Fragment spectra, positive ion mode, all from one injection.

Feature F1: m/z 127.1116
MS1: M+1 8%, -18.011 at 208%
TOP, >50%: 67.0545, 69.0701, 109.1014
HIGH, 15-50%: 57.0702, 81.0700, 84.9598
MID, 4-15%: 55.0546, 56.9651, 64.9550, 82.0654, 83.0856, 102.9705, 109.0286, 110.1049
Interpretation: Fragments: 109.1014 C8H13+, 69.0701 C5H9+, 67.0545 C5H7+. Composition C8H15O+; not identified further. Confidence 1.00. RT 8.5 min. Collision energy 40.
Candidates, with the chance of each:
- sulcatone, CC(=O)CCC=C(C)C as [M+H]+ (21%)
- 3,5-dimethylcyclohexanone, CC1CC(=O)CC(C)C1 as [M+H]+ (6%)
- 3,3-dimethylcyclohexan-1-one, CC1(C)CCCC(=O)C1 as [M+H]+ (5%)
- 1,2,2-trimethylcyclopentane-1,3-diol, CC1(O)CCC(O)C1(C)C as [M+H-H2O]+ (4%)
- 3,4,5-trimethylcyclopentane-1,2-diol, CC1C(C)C(O)C(O)C1C as [M+H-H2O]+ (3%)
- something else (61%)

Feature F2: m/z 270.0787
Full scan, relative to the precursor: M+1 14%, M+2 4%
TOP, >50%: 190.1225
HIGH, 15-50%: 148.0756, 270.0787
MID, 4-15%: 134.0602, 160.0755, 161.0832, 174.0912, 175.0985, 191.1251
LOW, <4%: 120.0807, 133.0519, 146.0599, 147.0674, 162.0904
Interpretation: Fragments: 190.1225 C12H16NO+, 174.0912 C11H12NO+, 148.0756 C9H10NO+. Ion formula probably C12H16NO4S+. Confidence 0.65. RT 8.5 min. Collision energy 40.
Candidates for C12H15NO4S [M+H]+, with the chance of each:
- CC1=CC(C)(C)Nc2ccc(OS(=O)(=O)O)cc21 (in silico) (13%)
- something else (87%)

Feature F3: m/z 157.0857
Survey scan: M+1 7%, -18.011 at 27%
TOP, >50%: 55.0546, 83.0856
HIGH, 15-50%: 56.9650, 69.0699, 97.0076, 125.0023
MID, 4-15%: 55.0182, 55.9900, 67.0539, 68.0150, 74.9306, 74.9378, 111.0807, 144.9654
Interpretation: Peaks explained: 83.0856 C6H11+, 69.0699 C5H9+, 55.0546 C4H7+. Composition C8H13O3+; not identified further. Confidence 1.00. RT 8.6 min. Collision energy 40.

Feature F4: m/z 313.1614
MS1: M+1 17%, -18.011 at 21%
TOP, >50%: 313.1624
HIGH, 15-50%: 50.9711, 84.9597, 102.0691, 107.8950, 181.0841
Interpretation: Unknown. RT 8.6 min. Collision energy 40.

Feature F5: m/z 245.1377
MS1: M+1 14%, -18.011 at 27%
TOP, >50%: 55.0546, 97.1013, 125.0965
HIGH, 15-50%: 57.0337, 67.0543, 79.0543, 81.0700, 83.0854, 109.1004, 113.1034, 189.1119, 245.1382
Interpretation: Fragments: 189.1119 C9H17O4+, 125.0965 C8H13O+, 97.1013 C7H13+, 83.0854 C6H11+, 67.0543 C5H7+, 55.0546 C4H7+. Ion C12H21O5+, likely [M+H]+ of C12H20O5; structure open. Confidence 0.70. RT 8.9 min. Collision energy 40.

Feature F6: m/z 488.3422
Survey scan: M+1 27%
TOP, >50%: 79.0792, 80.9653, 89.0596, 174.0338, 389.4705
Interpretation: Unassigned. RT 9.0 min. Collision energy 40.

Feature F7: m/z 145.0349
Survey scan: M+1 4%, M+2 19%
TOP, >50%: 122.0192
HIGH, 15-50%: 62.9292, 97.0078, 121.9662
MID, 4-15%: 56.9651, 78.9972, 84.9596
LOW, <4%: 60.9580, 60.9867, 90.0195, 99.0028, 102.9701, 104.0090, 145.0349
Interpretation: No annotation. RT 9.0 min. Collision energy 40.

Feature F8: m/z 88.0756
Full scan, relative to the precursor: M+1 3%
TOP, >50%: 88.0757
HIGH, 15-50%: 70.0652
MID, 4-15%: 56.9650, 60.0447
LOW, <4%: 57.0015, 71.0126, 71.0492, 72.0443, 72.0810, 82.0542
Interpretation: Ion C4H10NO+, likely [M+H]+ of C4H9NO; structure open. Confidence 0.89. RT 9.0 min. Collision energy 40.
Candidates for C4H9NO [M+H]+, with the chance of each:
- N-ethylacetamide, CCNC(C)=O (43%)
- 3-methylazetidin-2-ol, CC1CNC1O (6%)
- 1-methylazetidin-2-ol, CN1CCC1O (6%)
- 2-methylazetidin-2-ol, CC1(O)CCN1 (4%)
- something else (41%)

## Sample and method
Sample origin: Canis lupus familiaris
Instrument: Thermo Q Exactive Orbitrap
Material: serum
Sample: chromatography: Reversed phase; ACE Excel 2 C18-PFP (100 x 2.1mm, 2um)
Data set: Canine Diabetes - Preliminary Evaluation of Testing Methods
